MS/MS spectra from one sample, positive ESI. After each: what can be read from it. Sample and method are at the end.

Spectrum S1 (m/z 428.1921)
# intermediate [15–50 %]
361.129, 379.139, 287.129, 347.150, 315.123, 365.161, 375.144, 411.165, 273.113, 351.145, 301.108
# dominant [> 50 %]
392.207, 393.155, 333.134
Unknown. RT = 367 s

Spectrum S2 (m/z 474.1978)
# intermediate [15–50 %]
273.113, 333.134 [C18H21O6+ (C3H11NO5 lost)]
# dominant [> 50 %]
379.139 [C19H23O8+ (C2H9NO3 lost)], 407.129, 347.113 [C18H19O7+ (C3H13NO4 lost)], 439.152, 425.142, 361.128 [C19H21O7+ (C2H11NO4 lost)], 393.157 [C20H25O8+ (CH7NO3 lost)], 319.118, 301.108, 365.123 [C18H21O8+ (C3H11NO3 lost)], 361.166 [C20H25O6+ (CH7NO5 lost)], 329.102 [C18H17O6+ (C3H15NO5 lost)]
The ion is C21H32NO11+. RT = 368 s

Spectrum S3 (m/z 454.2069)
# intermediate [15–50 %]
341.139 [C20H21O5+ (C2H11NO4 lost)], 313.144 [C19H21O4+ (C3H11NO5 lost)], 391.179, 405.159, 299.128, 377.161 [C20H25O7+ (C2H7NO2 lost)], 454.204 [C22H32NO9+ precursor], 355.154 [C21H23O5+ (CH9NO4 lost)]
# dominant [> 50 %]
419.172 [C22H27O8+ (H2O + NH3 lost)], 437.186, 359.150 [C20H23O6+ (C2H9NO3 lost)], 373.165 [C21H25O6+ (CH7NO3 lost)], 387.145 [C21H23O7+ (CH9NO2 lost)], 401.157
Ion C22H32NO9+, likely [M+NH4]+ of C22H28O9; structure open. RT = 368 s

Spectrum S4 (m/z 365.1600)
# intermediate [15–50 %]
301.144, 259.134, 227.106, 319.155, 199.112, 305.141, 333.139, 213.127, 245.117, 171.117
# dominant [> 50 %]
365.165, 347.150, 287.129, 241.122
Unassigned. RT = 369 s

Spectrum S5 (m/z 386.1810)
# intermediate [15–50 %]
333.134 [C18H21O6+ (2 H2O + NH3 lost)], 231.102, 309.134 [C16H21O6+ (C2H7NO2 lost)], 263.128 [C15H19O4+ (C3H9NO4 lost)], 217.122 [C14H17O2+ (C4H11NO6 lost)]
# dominant [> 50 %]
351.144 [C18H23O7+ (H2O + NH3 lost)], 291.123 [C16H19O5+ (C2H9NO3 lost)], 337.128 [C17H21O7+ (CH7NO lost)], 369.155 [C18H25O8+ (NH3 lost)], 323.150 [C17H23O6+ (CH5NO2 lost)], 319.118 [C17H19O6+ (CH9NO2 lost)], 245.117 [C15H17O3+ (C3H11NO5 lost)], 305.139 [C17H21O5+ (CH7NO3 lost)], 273.113 [C16H17O4+ (C2H11NO4 lost)]
Ion C18H28NO8+, likely [M+NH4]+ of C18H24O8; structure open. RT = 370 s

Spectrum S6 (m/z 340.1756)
# intermediate [15–50 %]
277.143 [C16H21O4+ (CH5NO2 lost)], 193.123 [C12H17O2+ (C5H9NO4 lost)], 219.102 [C13H15O3+ (C4H11NO3 lost)], 245.117 [C15H17O3+ (C2H9NO3 lost)], 217.122 [C14H17O2+ (C3H9NO4 lost)], 259.134 [C16H19O3+ (CH7NO3 lost)], 177.091 [C11H13O2+ (C6H13NO4 lost)], 163.112 [C11H15O+ (C6H11NO5 lost)], 308.151 [C16H22NO5+ (CH4O lost)], 199.112 [C14H15O+ (C3H11NO5 lost)]
# dominant [> 50 %]
305.139 [C17H21O5+ (H2O + NH3 lost)], 237.112 [C13H17O4+ (C4H9NO2 lost)], 323.149, 191.107 [C12H15O2+ (C5H11NO4 lost)]
The ion is C17H26NO6+. RT = 370 s

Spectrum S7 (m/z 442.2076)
# intermediate [15–50 %]
361.165 [C20H25O6+ (CH7NO3 lost)], 425.189, 301.144 [C18H21O4+ (C3H11NO5 lost)], 333.134 [C18H21O6+ (C3H11NO3 lost)], 315.123 [C18H19O5+ (C3H13NO4 lost)], 287.128, 347.112, 379.176 [C20H27O7+ (CH5NO2 lost)]
# dominant [> 50 %]
407.170 [C21H27O8+ (H2O + NH3 lost)], 329.139 [C19H21O5+ (C2H11NO4 lost)], 347.150 [C19H23O6+ (C2H9NO3 lost)], 375.144 [C20H23O7+ (CH9NO2 lost)], 389.158, 393.155 [C20H25O8+ (CH7NO lost)]
Ion C21H32NO9+, likely [M+NH4]+ of C21H28O9; structure open. RT = 371 s

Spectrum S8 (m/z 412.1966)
# intermediate [15–50 %]
331.155 [C19H23O5+ (CH7NO3 lost)], 317.139 [C18H21O5+ (C2H9NO3 lost)], 359.150 [C20H23O6+ (2 H2O + NH3 lost)], 349.166 [C19H25O6+ (CH5NO2 lost)], 363.145 [C19H23O7+ (CH7NO lost)], 299.129 [C18H19O4+ (C2H11NO4 lost)], 271.134 [C17H19O3+ (C3H11NO5 lost)], 345.134 [C19H21O6+ (CH9NO2 lost)], 303.160 [C18H23O4+ (C2H7NO4 lost)], 313.144 [C19H21O4+ (CH9NO4 lost)], 335.150 [C18H23O6+ (C2H7NO2 lost)], 257.117
# dominant [> 50 %]
377.161 [C20H25O7+ (H2O + NH3 lost)], 395.171 [C20H27O8+ (NH3 lost)]
Ion C20H30NO8+, likely [M+NH4]+ of C20H26O8; structure open. RT = 371 s

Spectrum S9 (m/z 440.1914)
# intermediate [15–50 %]
405.193, 327.123 [C19H19O5+ (C2H11NO4 lost)], 299.128 [C18H19O4+ (C3H11NO5 lost)], 387.181, 387.143, 359.186, 363.144 [C19H23O7+ (C2H7NO2 lost)]
# dominant [> 50 %]
405.154 [C21H25O8+ (H2O + NH3 lost)], 345.134 [C19H21O6+ (C2H9NO3 lost)], 423.160, 391.138, 359.149, 377.160 [C20H25O7+ (CH5NO2 lost)], 373.128 [C20H21O7+ (CH9NO2 lost)]
The ion is C21H30NO9+. RT = 371 s

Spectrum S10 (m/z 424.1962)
# intermediate [15–50 %]
343.154 [C20H23O5+ (CH7NO3 lost)], 361.165 [C20H25O6+ (CH5NO2 lost)], 329.139 [C19H21O5+ (C2H9NO3 lost)], 371.149, 283.133 [C18H19O3+ (C3H11NO5 lost)], 375.145 [C20H23O7+ (CH7NO lost)], 357.134 [C20H21O6+ (CH9NO2 lost)], 301.144 [C18H21O4+ (C3H9NO4 lost)], 347.150 [C19H23O6+ (C2H7NO2 lost)], 311.128 [C19H19O4+ (C2H11NO4 lost)], 315.160 [C19H23O4+ (C2H7NO4 lost)]
# dominant [> 50 %]
389.160 [C21H25O7+ (H2O + NH3 lost)], 406.217, 407.171 [C21H27O8+ (NH3 lost)]
The ion is C21H30NO8+. RT = 371 s

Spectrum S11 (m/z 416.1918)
# dominant [> 50 %]
381.154 [C19H25O8+ (H2O + NH3 lost)], 321.134 [C17H21O6+ (C2H9NO3 lost)], 349.129 [C18H21O7+ (CH9NO2 lost)], 367.140 [C18H23O8+ (CH7NO lost)], 303.123 [C17H19O5+ (C2H11NO4 lost)], 289.108 [C16H17O5+ (C3H13NO4 lost)], 353.160 [C18H25O7+ (CH5NO2 lost)], 275.128 [C16H19O4+ (C3H11NO5 lost)], 335.149 [C18H23O6+ (CH7NO3 lost)], 243.102, 261.112, 363.144 [C19H23O7+ (2 H2O + NH3 lost)], 307.118 [C16H19O6+ (C3H11NO3 lost)], 339.145 [C17H23O7+ (C2H7NO2 lost)]
The ion is C19H30NO9+. RT = 372 s

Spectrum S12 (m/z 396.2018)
# intermediate [15–50 %]
379.138, 343.154 [C20H23O5+ (2 H2O + NH3 lost)], 361.127, 333.170 [C19H25O5+ (CH5NO2 lost)], 301.144 [C18H21O4+ (C2H9NO3 lost)], 301.107 [C17H17O5+ (C3H13NO2 lost)], 396.206 [C20H30NO7+ precursor], 333.133 [C18H21O6+ (C2H9NO lost)], 255.138 [C17H19O2+ (C3H11NO5 lost)], 364.138, 315.123 [C18H19O5+ (C2H11NO2 lost)]
# dominant [> 50 %]
361.165 [C20H25O6+ (H2O + NH3 lost)], 379.176 [C20H27O7+ (NH3 lost)], 315.159 [C19H23O4+ (CH7NO3 lost)]
Ion C20H30NO7+, likely [M+NH4]+ of C20H26O7; structure open. RT = 373 s

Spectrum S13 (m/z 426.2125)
# intermediate [15–50 %]
409.189, 313.145 [C19H21O4+ (C2H11NO4 lost)], 363.145 [C19H23O7+ (C2H9NO lost)], 359.151 [C20H23O6+ (CH9NO2 lost)], 331.119 [C18H19O6+ (C3H13NO2 lost)], 377.124, 363.183 [C20H27O6+ (CH5NO2 lost)], 285.150 [C18H21O3+ (C3H11NO5 lost)]
# dominant [> 50 %]
391.178 [C21H27O7+ (H2O + NH3 lost)], 391.138, 373.167 [C21H25O6+ (2 H2O + NH3 lost)], 345.172 [C20H25O5+ (CH7NO3 lost)], 331.156 [C19H23O5+ (C2H9NO3 lost)], 409.150
Ion C21H32NO8+, likely [M+NH4]+ of C21H28O8; structure open. RT = 374 s

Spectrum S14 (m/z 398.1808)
# intermediate [15–50 %]
317.139 [C18H21O5+ (CH7NO3 lost)], 331.118 [C18H19O6+ (CH9NO2 lost)], 257.118 [C16H17O3+ (C3H11NO5 lost)], 275.128 [C16H19O4+ (C3H9NO4 lost)], 285.113 [C17H17O4+ (C2H11NO4 lost)], 321.134 [C17H21O6+ (C2H7NO2 lost)], 345.171, 345.134 [C19H21O6+ (2 H2O + NH3 lost)]
# dominant [> 50 %]
363.144 [C19H23O7+ (H2O + NH3 lost)], 381.155 [C19H25O8+ (NH3 lost)], 303.123 [C17H19O5+ (C2H9NO3 lost)], 349.129 [C18H21O7+ (CH7NO lost)], 335.149 [C18H23O6+ (CH5NO2 lost)], 363.182
Ion C19H28NO8+, likely [M+NH4]+ of C19H24O8; structure open. RT = 375 s

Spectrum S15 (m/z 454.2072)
# intermediate [15–50 %]
401.156, 405.159, 313.144 [C19H21O4+ (C3H11NO5 lost)], 299.128, 391.179, 327.123 [C19H19O5+ (C3H13NO4 lost)], 377.162 [C20H25O7+ (C2H7NO2 lost)], 253.123
# dominant [> 50 %]
419.170 [C22H27O8+ (H2O + NH3 lost)], 359.149 [C20H23O6+ (C2H9NO3 lost)], 341.139 [C20H21O5+ (C2H11NO4 lost)], 437.184 [C22H29O9+ (NH3 lost)], 373.165 [C21H25O6+ (CH7NO3 lost)], 387.144 [C21H23O7+ (CH9NO2 lost)]
Ion C22H32NO9+, likely [M+NH4]+ of C22H28O9; structure open. RT = 376 s

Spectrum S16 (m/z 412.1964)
# intermediate [15–50 %]
331.154 [C19H23O5+ (CH7NO3 lost)], 317.139 [C18H21O5+ (C2H9NO3 lost)], 349.165 [C19H25O6+ (CH5NO2 lost)], 345.133 [C19H21O6+ (CH9NO2 lost)], 363.144 [C19H23O7+ (CH7NO lost)], 359.148, 299.128 [C18H19O4+ (C2H11NO4 lost)], 271.133 [C17H19O3+ (C3H11NO5 lost)], 335.149 [C18H23O6+ (C2H7NO2 lost)], 243.138 [C16H19O2+ (C4H11NO6 lost)], 257.117, 285.149 [C18H21O3+ (C2H9NO5 lost)]
# dominant [> 50 %]
377.160 [C20H25O7+ (H2O + NH3 lost)], 395.170 [C20H27O8+ (NH3 lost)]
Ion C20H30NO8+, likely [M+NH4]+ of C20H26O8; structure open. RT = 377 s

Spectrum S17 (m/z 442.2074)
# intermediate [15–50 %]
301.144 [C18H21O4+ (C3H11NO5 lost)], 379.176 [C20H27O7+ (CH5NO2 lost)], 287.128, 269.118, 315.123 [C18H19O5+ (C3H13NO4 lost)], 333.134 [C18H21O6+ (C3H11NO3 lost)]
# dominant [> 50 %]
407.170 [C21H27O8+ (H2O + NH3 lost)], 347.150 [C19H23O6+ (C2H9NO3 lost)], 375.144 [C20H23O7+ (CH9NO2 lost)], 393.155 [C20H25O8+ (CH7NO lost)], 329.139 [C19H21O5+ (C2H11NO4 lost)], 389.158, 361.165 [C20H25O6+ (CH7NO3 lost)], 425.186
Ion C21H32NO9+, likely [M+NH4]+ of C21H28O9; structure open. RT = 377 s

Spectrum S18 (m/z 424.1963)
# intermediate [15–50 %]
329.139 [C19H21O5+ (C2H9NO3 lost)], 361.165 [C20H25O6+ (CH5NO2 lost)], 371.149 [C21H23O6+ (2 H2O + NH3 lost)], 218.081 [C12H12NO3+], 375.144 [C20H23O7+ (CH7NO lost)], 357.134 [C20H21O6+ (CH9NO2 lost)], 311.128 [C19H19O4+ (C2H11NO4 lost)], 246.077 [C13H12NO4+ (C8H18O4 lost)], 301.144 [C18H21O4+ (C3H9NO4 lost)], 283.133 [C18H19O3+ (C3H11NO5 lost)], 347.150 [C19H23O6+ (C2H7NO2 lost)]
# dominant [> 50 %]
389.160 [C21H25O7+ (H2O + NH3 lost)], 407.170 [C21H27O8+ (NH3 lost)], 343.154 [C20H23O5+ (CH7NO3 lost)]
The ion is C21H30NO8+. RT = 377 s

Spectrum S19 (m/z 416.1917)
# intermediate [15–50 %]
307.118 [C16H19O6+ (C3H11NO3 lost)], 363.144 [C19H23O7+ (2 H2O + NH3 lost)], 243.102
# dominant [> 50 %]
381.155 [C19H25O8+ (H2O + NH3 lost)], 321.134 [C17H21O6+ (C2H9NO3 lost)], 349.129 [C18H21O7+ (CH9NO2 lost)], 367.139 [C18H23O8+ (CH7NO lost)], 303.124 [C17H19O5+ (C2H11NO4 lost)], 261.113, 353.160 [C18H25O7+ (CH5NO2 lost)], 289.108 [C16H17O5+ (C3H13NO4 lost)], 339.145 [C17H23O7+ (C2H7NO2 lost)], 275.128 [C16H19O4+ (C3H11NO5 lost)], 335.150 [C18H23O6+ (CH7NO3 lost)]
Ion C19H30NO9+, likely [M+NH4]+ of C19H26O9; structure open. RT = 378 s

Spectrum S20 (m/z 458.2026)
# intermediate [15–50 %]
349.128 [C18H21O7+ (C3H11NO3 lost)], 395.172 [C20H27O8+ (CH5NO2 lost)], 405.149, 373.125
# dominant [> 50 %]
363.144 [C19H23O7+ (C2H9NO3 lost)], 391.137, 423.163, 409.150 [C20H25O9+ (CH7NO lost)], 345.133 [C19H21O6+ (C2H11NO4 lost)], 331.118 [C18H19O6+ (C3H13NO4 lost)], 303.123, 285.112, 317.139 [C18H21O5+ (C3H11NO5 lost)], 377.160 [C20H25O7+ (CH7NO3 lost)]
Ion C21H32NO10+, likely [M+NH4]+ of C21H28O10; structure open. RT = 379 s

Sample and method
Source given for the study: environmental samples
MS platform: Q Exactive
Preparation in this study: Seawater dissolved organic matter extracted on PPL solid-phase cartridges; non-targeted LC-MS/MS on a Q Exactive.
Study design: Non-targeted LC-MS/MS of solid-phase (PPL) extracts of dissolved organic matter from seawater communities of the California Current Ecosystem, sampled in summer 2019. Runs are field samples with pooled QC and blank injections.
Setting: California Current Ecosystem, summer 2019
Extract: PPL solid-phase extraction
Material: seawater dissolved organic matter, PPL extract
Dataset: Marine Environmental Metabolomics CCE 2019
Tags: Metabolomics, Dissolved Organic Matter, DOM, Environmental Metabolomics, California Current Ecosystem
